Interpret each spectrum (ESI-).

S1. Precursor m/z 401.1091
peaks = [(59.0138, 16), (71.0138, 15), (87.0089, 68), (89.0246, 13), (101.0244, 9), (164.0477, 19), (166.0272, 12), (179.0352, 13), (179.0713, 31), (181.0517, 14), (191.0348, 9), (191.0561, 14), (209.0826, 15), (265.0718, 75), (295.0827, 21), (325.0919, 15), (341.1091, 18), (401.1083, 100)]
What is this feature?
The ion is C17H21O11-. Estimated probability 1.00. Collision energy 27.5.
Annotated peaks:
401.1083 precursor
295.0827 C14H15O7- (loss of C3H6O4)
265.0718 C13H13O6- (loss of C4H8O5)
209.0826 C11H13O4- (loss of C6H8O7)
191.0561 C7H11O6-
191.0348 C10H7O4-
181.0517 C9H9O4-
179.0713 C10H11O3-
179.0352 C9H7O4-
166.0272 C8H6O4-•
164.0477 C9H8O3-•
101.0244 C4H5O3-
89.0246 C3H5O3-
87.0089 C3H3O3-
71.0138 C3H3O2-
59.0138 C2H3O2-

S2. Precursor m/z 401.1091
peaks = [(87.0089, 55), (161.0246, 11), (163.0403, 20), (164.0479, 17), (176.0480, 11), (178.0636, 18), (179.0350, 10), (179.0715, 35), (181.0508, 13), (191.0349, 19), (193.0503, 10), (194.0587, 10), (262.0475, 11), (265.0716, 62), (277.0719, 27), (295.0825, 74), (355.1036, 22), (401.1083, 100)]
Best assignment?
The ion is C17H21O11-. Estimated probability 0.98. Collision energy 27.5.
Annotated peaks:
401.1083 precursor
355.1036 C16H19O9- (loss of CH2O2)
295.0825 C14H15O7- (loss of C3H6O4)
277.0719 C14H13O6- (loss of C3H8O5)
265.0716 C13H13O6- (loss of C4H8O5)
194.0587 C10H10O4-•
193.0503 C10H9O4-
191.0349 C10H7O4-
181.0508 C9H9O4-
179.0715 C10H11O3-
179.0350 C9H7O4-
178.0636 C10H10O3-•
176.0480 C10H8O3-•
164.0479 C9H8O3-•
163.0403 C9H7O3-
161.0246 C9H5O3-
87.0089 C3H3O3-

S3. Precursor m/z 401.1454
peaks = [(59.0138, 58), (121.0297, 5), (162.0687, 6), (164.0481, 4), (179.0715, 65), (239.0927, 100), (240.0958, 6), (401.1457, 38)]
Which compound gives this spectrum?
Ion C18H25O10-, likely [M-H]- of C18H26O10; structure open. Estimated probability 0.99. Collision energy 27.5.
Annotated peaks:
401.1457 precursor
239.0927 C12H15O5- (loss of C6H10O5)
179.0715 C10H11O3-
121.0297 C7H5O2-
59.0138 C2H3O2-

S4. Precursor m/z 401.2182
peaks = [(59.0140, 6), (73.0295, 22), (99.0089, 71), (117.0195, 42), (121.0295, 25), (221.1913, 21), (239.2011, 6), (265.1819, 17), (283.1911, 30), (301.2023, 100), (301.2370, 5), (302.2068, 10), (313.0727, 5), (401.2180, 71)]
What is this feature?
Ion C20H33O8-, likely [M-H]- of C20H34O8; structure open. Estimated probability 0.99. Collision energy 27.5.
Annotated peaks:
401.2180 precursor
301.2023 C16H29O5- (loss of C4H4O3)
265.1819 C16H25O3- (loss of C4H8O5)
221.1913 C15H25O- (loss of C5H8O7)
121.0295 C7H5O2-
117.0195 C4H5O4-
99.0089 C4H3O3-
73.0295 C3H5O2-
59.0140 C2H3O2-

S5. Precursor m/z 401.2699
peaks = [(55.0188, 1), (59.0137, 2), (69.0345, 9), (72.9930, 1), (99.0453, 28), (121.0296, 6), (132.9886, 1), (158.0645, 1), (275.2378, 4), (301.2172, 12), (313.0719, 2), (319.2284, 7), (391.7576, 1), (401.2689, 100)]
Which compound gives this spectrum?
The ion is C25H37O4-. Class: Prenol lipids. Estimated probability 1.00. Collision energy 27.5.
Annotated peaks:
401.2689 precursor
319.2284 C20H31O3- (loss of C5H6O)
301.2172 C20H29O2- (loss of C5H8O2)
275.2378 C19H31O- (loss of C6H6O3)
121.0296 C7H5O2-
99.0453 C5H7O2-
72.9930 C2HO3-
69.0345 C4H5O-
59.0137 C2H3O2-
55.0188 C3H3O-

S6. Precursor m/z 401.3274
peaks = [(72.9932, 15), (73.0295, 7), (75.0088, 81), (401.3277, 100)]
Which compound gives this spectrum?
The ion is C23H45O5-. Estimated probability 0.99. Collision energy 27.5.
Annotated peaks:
401.3277 precursor
75.0088 C2H3O3-
73.0295 C3H5O2-
72.9932 C2HO3-

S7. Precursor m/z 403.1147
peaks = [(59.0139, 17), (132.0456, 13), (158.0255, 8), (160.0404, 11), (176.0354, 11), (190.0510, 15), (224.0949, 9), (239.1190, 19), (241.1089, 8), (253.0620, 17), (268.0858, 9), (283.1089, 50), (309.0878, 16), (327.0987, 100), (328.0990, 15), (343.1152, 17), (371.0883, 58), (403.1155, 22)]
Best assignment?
Ion C19H19N2O8-, likely [M-H]- of C19H20N2O8; structure open. Estimated probability 0.91. Collision energy 27.5.
Annotated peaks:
403.1155 precursor
371.0883 C18H15N2O7- (loss of CH4O)
327.0987 C17H15N2O5- (loss of C2H4O3)
309.0878 C17H13N2O4- (loss of C2H6O4)
283.1089 C16H15N2O3- (loss of C3H4O5)
253.0620 C14H9N2O3- (loss of C5H10O5)
239.1190 C15H15N2O- (loss of C4H4O7)
190.0510 C10H8NO3-
176.0354 C9H6NO3-
160.0404 C9H6NO2-
132.0456 C8H6NO-
59.0139 C2H3O2-

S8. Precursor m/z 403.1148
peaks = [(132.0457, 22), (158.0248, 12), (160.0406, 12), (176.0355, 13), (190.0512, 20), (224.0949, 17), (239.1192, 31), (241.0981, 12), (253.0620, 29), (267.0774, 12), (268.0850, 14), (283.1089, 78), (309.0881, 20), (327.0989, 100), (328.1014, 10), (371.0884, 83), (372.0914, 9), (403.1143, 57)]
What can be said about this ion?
Ion C19H19N2O8-, likely [M-H]- of C19H20N2O8; structure open. Estimated probability 0.92. Collision energy 27.5.
Annotated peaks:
403.1143 precursor
371.0884 C18H15N2O7- (loss of CH4O)
327.0989 C17H15N2O5- (loss of C2H4O3)
309.0881 C17H13N2O4- (loss of C2H6O4)
283.1089 C16H15N2O3- (loss of C3H4O5)
268.0850 C15H12N2O3-•
267.0774 C15H11N2O3- (loss of C4H8O5)
253.0620 C14H9N2O3- (loss of C5H10O5)
241.0981 C14H13N2O2- (loss of C5H6O6)
239.1192 C15H15N2O- (loss of C4H4O7)
190.0512 C10H8NO3-
176.0355 C9H6NO3-
160.0406 C9H6NO2-
132.0457 C8H6NO-

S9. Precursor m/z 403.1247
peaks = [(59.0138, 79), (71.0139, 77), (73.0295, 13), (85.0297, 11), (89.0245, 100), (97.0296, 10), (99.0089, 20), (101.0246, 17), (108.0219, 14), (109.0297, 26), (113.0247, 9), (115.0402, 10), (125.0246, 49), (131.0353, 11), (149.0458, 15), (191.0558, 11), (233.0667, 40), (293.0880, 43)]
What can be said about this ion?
The ion is C17H23O11-. Class: Organooxygen compounds. Estimated probability 1.00. Collision energy 27.5.
Annotated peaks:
293.0880 C11H17O9- (loss of C6H6O2)
233.0667 C9H13O7- (loss of C8H10O4)
191.0558 C7H11O6-
149.0458 C5H9O5-
131.0353 C5H7O4-
125.0246 C6H5O3-
115.0402 C5H7O3-
113.0247 C5H5O3-
109.0297 C6H5O2-
108.0219 C6H4O2-•
101.0246 C4H5O3-
99.0089 C4H3O3-
97.0296 C5H5O2-
89.0245 C3H5O3-
85.0297 C4H5O2-
73.0295 C3H5O2-
71.0139 C3H3O2-
59.0138 C2H3O2-

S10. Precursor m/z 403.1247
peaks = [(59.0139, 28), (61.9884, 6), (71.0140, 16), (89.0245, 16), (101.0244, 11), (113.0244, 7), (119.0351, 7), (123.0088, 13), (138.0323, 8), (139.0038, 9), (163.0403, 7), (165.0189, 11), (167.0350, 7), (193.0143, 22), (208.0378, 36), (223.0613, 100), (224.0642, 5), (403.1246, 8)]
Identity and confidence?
Ion C17H23O11-, likely [M-H]- of C17H24O11; structure open. Estimated probability 0.99. Collision energy 27.5.
Annotated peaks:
403.1246 precursor
223.0613 C11H11O5- (loss of C6H12O6)
208.0378 C10H8O5-•
193.0143 C9H5O5-
167.0350 C8H7O4-
165.0189 C8H5O4-
163.0403 C9H7O3-
119.0351 C4H7O4-
113.0244 C5H5O3-
101.0244 C4H5O3-
89.0245 C3H5O3-
71.0140 C3H3O2-
59.0139 C2H3O2-
Structure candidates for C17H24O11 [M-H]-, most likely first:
COc1cc(C(=O)C(O)COC2OC(CO)C(O)C(O)C2O)cc(OC)c1O (in silico) 20%
other 80%

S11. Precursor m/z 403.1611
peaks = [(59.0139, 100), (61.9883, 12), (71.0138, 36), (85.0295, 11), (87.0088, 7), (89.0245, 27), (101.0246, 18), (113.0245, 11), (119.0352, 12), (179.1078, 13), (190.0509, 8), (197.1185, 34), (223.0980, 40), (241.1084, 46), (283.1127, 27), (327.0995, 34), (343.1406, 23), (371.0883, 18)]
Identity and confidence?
The ion is C18H27O10-. Estimated probability 1.00. Collision energy 27.5.
Annotated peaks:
343.1406 C16H23O8- (loss of C2H4O2)
241.1084 C12H17O5- (loss of C6H10O5)
223.0980 C12H15O4- (loss of C6H12O6)
197.1185 C11H17O3-
179.1078 C11H15O2-
119.0352 C4H7O4-
113.0245 C5H5O3-
101.0246 C4H5O3-
89.0245 C3H5O3-
87.0088 C3H3O3-
85.0295 C4H5O2-
71.0138 C3H3O2-
59.0139 C2H3O2-

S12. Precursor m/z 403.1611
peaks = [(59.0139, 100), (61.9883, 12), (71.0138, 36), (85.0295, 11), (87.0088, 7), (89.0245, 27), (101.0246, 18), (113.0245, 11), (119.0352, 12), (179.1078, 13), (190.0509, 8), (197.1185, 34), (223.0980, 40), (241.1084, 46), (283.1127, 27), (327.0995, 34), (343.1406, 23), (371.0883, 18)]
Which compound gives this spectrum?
The ion is C18H27O10-. Estimated probability 1.00. Collision energy 27.5.
Annotated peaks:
343.1406 C16H23O8- (loss of C2H4O2)
241.1084 C12H17O5- (loss of C6H10O5)
223.0980 C12H15O4- (loss of C6H12O6)
197.1185 C11H17O3-
179.1078 C11H15O2-
119.0352 C4H7O4-
113.0245 C5H5O3-
101.0246 C4H5O3-
89.0245 C3H5O3-
87.0088 C3H3O3-
85.0295 C4H5O2-
71.0138 C3H3O2-
59.0139 C2H3O2-

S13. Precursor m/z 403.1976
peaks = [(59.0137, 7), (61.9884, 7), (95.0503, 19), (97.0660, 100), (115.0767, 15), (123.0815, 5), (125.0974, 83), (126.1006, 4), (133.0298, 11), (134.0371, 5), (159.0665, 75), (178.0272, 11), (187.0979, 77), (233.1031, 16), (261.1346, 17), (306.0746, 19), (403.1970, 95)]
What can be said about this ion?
Ion formula probably C19H31O9-. Estimated probability 0.73. Collision energy 27.5.
Annotated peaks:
403.1970 precursor
261.1346 C12H21O6- (loss of C7H10O3)
233.1031 C10H17O6- (loss of C9H14O3)
187.0979 C9H15O4-
178.0272 C9H6O4-•
159.0665 C7H11O4-
133.0298 C8H5O2-
125.0974 C8H13O-
123.0815 C8H11O-
115.0767 C6H11O2-
97.0660 C6H9O-
95.0503 C6H7O-
59.0137 C2H3O2-

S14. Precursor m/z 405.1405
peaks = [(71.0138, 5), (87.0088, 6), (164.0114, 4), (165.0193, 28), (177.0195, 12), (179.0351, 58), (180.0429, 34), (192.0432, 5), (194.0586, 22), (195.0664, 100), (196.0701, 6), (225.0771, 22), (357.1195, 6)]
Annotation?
The ion is C17H25O11-. Estimated probability 1.00. Collision energy 27.5.
Annotated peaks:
357.1195 C16H21O9- (loss of CH4O2)
225.0771 C11H13O5- (loss of C6H12O6)
195.0664 C10H11O4-
194.0586 C10H10O4-•
180.0429 C9H8O4-•
179.0351 C9H7O4-
177.0195 C9H5O4-
165.0193 C8H5O4-
87.0088 C3H3O3-
71.0138 C3H3O2-

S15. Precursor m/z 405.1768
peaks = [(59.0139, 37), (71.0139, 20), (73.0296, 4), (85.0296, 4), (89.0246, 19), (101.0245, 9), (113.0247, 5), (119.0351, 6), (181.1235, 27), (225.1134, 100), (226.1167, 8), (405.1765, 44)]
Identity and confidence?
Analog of 12:4+3O fatty acyl hexoside (O=C(O)CC1CCC(=O)C1CC=CCCOC1OC(CO)C(O)C(O)C1O); mass difference +18.0106, +H2O. Ion formula C18H29O10-. The link is tentative. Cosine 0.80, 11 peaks. Collision energy 27.5.
Annotated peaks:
405.1765 precursor
225.1134 C12H17O4- (loss of C6H12O6)
181.1235 C11H17O2-
119.0351 C4H7O4-
113.0247 C5H5O3-
101.0245 C4H5O3-
89.0246 C3H5O3-
85.0296 C4H5O2-
73.0296 C3H5O2-
71.0139 C3H3O2-
59.0139 C2H3O2-

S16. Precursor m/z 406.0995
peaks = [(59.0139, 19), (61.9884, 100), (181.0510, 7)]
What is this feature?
Formula only (level 4): ion C15H20NO12-; adduct uncertain. Collision energy 27.5.
Annotated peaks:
181.0510 C9H9O4-
59.0139 C2H3O2-

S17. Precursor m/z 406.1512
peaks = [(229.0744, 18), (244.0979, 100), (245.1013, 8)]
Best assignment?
Ion C20H24NO8-, likely [M-H]- of C20H25NO8; structure open. Estimated probability 0.74. Collision energy 27.5.
Annotated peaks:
244.0979 C14H14NO3- (loss of C6H10O5)
229.0744 C13H11NO3-•

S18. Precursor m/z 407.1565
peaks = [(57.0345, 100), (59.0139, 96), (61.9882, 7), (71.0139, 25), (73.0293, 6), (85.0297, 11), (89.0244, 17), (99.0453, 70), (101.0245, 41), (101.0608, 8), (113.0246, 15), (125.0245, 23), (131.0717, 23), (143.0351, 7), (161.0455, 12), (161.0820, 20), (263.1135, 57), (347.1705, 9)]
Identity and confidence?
Ion C17H27O11-, likely [M-H]- of C17H28O11; structure open. Estimated probability 0.98. Collision energy 27.5.
Annotated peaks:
263.1135 C11H19O7- (loss of C6H8O4)
161.0820 C7H13O4-
161.0455 C6H9O5-
143.0351 C6H7O4-
131.0717 C6H11O3-
125.0245 C6H5O3-
113.0246 C5H5O3-
101.0608 C5H9O2-
101.0245 C4H5O3-
99.0453 C5H7O2-
89.0244 C3H5O3-
85.0297 C4H5O2-
73.0293 C3H5O2-
71.0139 C3H3O2-
59.0139 C2H3O2-
57.0345 C3H5O-

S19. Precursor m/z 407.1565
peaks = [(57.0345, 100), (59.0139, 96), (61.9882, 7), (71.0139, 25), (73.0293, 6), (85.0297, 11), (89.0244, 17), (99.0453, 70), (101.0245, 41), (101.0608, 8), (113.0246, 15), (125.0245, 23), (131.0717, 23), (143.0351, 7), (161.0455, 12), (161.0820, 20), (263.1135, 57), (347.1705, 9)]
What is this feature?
Ion C17H27O11-, likely [M-H]- of C17H28O11; structure open. Estimated probability 0.98. Collision energy 27.5.
Annotated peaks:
263.1135 C11H19O7- (loss of C6H8O4)
161.0820 C7H13O4-
161.0455 C6H9O5-
143.0351 C6H7O4-
131.0717 C6H11O3-
125.0245 C6H5O3-
113.0246 C5H5O3-
101.0608 C5H9O2-
101.0245 C4H5O3-
99.0453 C5H7O2-
89.0244 C3H5O3-
85.0297 C4H5O2-
73.0293 C3H5O2-
71.0139 C3H3O2-
59.0139 C2H3O2-
57.0345 C3H5O-

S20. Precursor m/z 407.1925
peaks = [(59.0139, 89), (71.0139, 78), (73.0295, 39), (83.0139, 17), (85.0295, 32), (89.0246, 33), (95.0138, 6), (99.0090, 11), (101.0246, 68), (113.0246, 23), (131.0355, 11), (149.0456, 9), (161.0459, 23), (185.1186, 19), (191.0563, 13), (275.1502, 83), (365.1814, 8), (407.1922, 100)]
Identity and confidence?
The ion is C18H31O10-. Estimated probability 1.00. Collision energy 27.5.
Annotated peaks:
407.1922 precursor
365.1814 C16H29O9- (loss of C2H2O)
275.1502 C13H23O6- (loss of C5H8O4)
191.0563 C7H11O6-
185.1186 C10H17O3-
161.0459 C6H9O5-
149.0456 C5H9O5-
131.0355 C5H7O4-
113.0246 C5H5O3-
101.0246 C4H5O3-
99.0090 C4H3O3-
95.0138 C5H3O2-
89.0246 C3H5O3-
85.0295 C4H5O2-
83.0139 C4H3O2-
73.0295 C3H5O2-
71.0139 C3H3O2-
59.0139 C2H3O2-

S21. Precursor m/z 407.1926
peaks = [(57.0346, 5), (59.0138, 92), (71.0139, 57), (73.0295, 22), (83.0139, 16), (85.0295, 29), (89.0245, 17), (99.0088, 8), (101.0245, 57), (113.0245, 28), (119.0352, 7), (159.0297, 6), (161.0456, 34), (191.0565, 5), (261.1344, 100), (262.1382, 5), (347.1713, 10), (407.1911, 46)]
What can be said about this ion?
Level 3: related to the [M+CH3COO]- ion of a known compound, CC(O)C=CC1C(C)C(OC2OC(CO)C(O)C(O)C2O)C(O)CC1(C)C, with -C3H6 (-42.0470 Da). Formula C16H28O8, [M+CH3COO]-. Treat the relationship as a lead only. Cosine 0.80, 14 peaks. Collision energy 27.5.
Annotated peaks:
407.1911 precursor
347.1713 C16H27O8- (loss of C2H4O2)
161.0456 C6H9O5-
159.0297 C6H7O5-
113.0245 C5H5O3-
101.0245 C4H5O3-
99.0088 C4H3O3-
89.0245 C3H5O3-
85.0295 C4H5O2-
83.0139 C4H3O2-
73.0295 C3H5O2-
71.0139 C3H3O2-
59.0138 C2H3O2-

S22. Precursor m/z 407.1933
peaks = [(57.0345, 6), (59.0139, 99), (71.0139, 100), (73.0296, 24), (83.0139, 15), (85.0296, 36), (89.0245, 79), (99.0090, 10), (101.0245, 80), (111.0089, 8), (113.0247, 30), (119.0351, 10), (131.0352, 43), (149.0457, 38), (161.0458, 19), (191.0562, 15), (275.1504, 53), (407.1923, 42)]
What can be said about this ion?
The ion is C18H31O10-. Estimated probability 1.00. Collision energy 27.5.
Annotated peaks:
407.1923 precursor
275.1504 C13H23O6- (loss of C5H8O4)
191.0562 C7H11O6-
161.0458 C6H9O5-
149.0457 C5H9O5-
131.0352 C5H7O4-
119.0351 C4H7O4-
113.0247 C5H5O3-
111.0089 C5H3O3-
101.0245 C4H5O3-
99.0090 C4H3O3-
89.0245 C3H5O3-
85.0296 C4H5O2-
83.0139 C4H3O2-
73.0296 C3H5O2-
71.0139 C3H3O2-
59.0139 C2H3O2-
57.0345 C3H5O-

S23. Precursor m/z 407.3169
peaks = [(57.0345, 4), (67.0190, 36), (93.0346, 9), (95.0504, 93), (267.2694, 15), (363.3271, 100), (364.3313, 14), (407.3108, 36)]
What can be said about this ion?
The ion is C25H43O4-. Estimated probability 0.99. Collision energy 27.5.
Annotated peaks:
363.3271 C24H43O2- (loss of CO2)
267.2694 C18H35O- (loss of C7H8O3)
95.0504 C6H7O-
93.0346 C6H5O-
67.0190 C4H3O-
57.0345 C3H5O-

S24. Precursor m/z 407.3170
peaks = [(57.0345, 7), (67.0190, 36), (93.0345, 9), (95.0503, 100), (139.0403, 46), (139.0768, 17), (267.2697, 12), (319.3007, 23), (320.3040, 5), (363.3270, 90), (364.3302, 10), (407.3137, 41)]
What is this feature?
Ion C25H43O4-, likely [M-H]- of C25H44O4; structure open. Estimated probability 0.93. Collision energy 27.5.
Annotated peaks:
407.3137 precursor
363.3270 C24H43O2- (loss of CO2)
319.3007 C22H39O- (loss of C3H4O3)
267.2697 C18H35O- (loss of C7H8O3)
139.0768 C8H11O2-
139.0403 C7H7O3-
95.0503 C6H7O-
93.0345 C6H5O-
67.0190 C4H3O-
57.0345 C3H5O-

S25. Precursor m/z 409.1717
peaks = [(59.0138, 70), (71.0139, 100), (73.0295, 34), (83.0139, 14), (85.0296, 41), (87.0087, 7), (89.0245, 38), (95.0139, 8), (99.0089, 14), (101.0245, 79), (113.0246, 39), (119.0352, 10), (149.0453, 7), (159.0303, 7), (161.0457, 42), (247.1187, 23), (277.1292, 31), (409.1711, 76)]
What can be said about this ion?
The ion is C17H29O11-. Estimated probability 1.00. Collision energy 27.5.
Annotated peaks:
409.1711 precursor
277.1292 C12H21O7- (loss of C5H8O4)
247.1187 C11H19O6- (loss of C6H10O5)
161.0457 C6H9O5-
159.0303 C6H7O5-
149.0453 C5H9O5-
119.0352 C4H7O4-
113.0246 C5H5O3-
101.0245 C4H5O3-
99.0089 C4H3O3-
95.0139 C5H3O2-
89.0245 C3H5O3-
87.0087 C3H3O3-
85.0296 C4H5O2-
83.0139 C4H3O2-
73.0295 C3H5O2-
71.0139 C3H3O2-
59.0138 C2H3O2-

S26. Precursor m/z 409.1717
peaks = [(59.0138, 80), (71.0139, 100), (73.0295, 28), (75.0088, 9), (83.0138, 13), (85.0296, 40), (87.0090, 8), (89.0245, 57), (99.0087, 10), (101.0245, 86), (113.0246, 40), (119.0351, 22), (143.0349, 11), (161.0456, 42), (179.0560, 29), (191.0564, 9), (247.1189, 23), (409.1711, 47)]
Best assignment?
The ion is C17H29O11-. Estimated probability 1.00. Collision energy 27.5.
Annotated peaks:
409.1711 precursor
247.1189 C11H19O6- (loss of C6H10O5)
191.0564 C7H11O6-
179.0560 C6H11O6-
161.0456 C6H9O5-
143.0349 C6H7O4-
119.0351 C4H7O4-
113.0246 C5H5O3-
101.0245 C4H5O3-
99.0087 C4H3O3-
89.0245 C3H5O3-
87.0090 C3H3O3-
85.0296 C4H5O2-
83.0138 C4H3O2-
75.0088 C2H3O3-
73.0295 C3H5O2-
71.0139 C3H3O2-
59.0138 C2H3O2-

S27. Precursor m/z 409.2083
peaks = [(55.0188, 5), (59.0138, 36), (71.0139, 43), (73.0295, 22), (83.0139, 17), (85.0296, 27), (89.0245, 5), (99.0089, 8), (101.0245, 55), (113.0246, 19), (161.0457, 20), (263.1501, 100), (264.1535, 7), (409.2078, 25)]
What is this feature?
The ion is C18H33O10-. Estimated probability 1.00. Collision energy 27.5.
Annotated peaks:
409.2078 precursor
263.1501 C12H23O6- (loss of C6H10O4)
161.0457 C6H9O5-
113.0246 C5H5O3-
101.0245 C4H5O3-
99.0089 C4H3O3-
89.0245 C3H5O3-
85.0296 C4H5O2-
83.0139 C4H3O2-
73.0295 C3H5O2-
71.0139 C3H3O2-
59.0138 C2H3O2-
55.0188 C3H3O-

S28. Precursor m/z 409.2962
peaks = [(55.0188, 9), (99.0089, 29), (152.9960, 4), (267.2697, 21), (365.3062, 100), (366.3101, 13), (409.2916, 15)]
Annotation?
The ion is C24H41O5-. Estimated probability 0.95. Collision energy 27.5.
Annotated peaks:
365.3062 C23H41O3- (loss of CO2)
267.2697 C18H35O- (loss of C6H6O4)
99.0089 C4H3O3-
55.0188 C3H3O-

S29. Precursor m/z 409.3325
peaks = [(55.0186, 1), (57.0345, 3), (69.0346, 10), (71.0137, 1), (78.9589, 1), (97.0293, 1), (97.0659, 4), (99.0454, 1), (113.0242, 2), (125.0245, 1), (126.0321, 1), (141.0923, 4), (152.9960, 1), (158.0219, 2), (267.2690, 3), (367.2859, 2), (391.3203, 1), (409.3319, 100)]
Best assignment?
Ion C25H45O4-, likely [M-H]- of C25H46O4; structure open. Estimated probability 0.97. Collision energy 27.5.
Annotated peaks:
409.3319 precursor
367.2859 C22H39O4- (loss of C3H6)
267.2690 C18H35O- (loss of C7H10O3)
141.0923 C8H13O2-
126.0321 C6H6O3-•
125.0245 C6H5O3-
113.0242 C5H5O3-
99.0454 C5H7O2-
97.0659 C6H9O-
97.0293 C5H5O2-
71.0137 C3H3O2-
69.0346 C4H5O-
57.0345 C3H5O-
55.0186 C3H3O-

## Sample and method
Organism listed for the study: Ilex latifolia
Instrument: Q Exactive
Dataset: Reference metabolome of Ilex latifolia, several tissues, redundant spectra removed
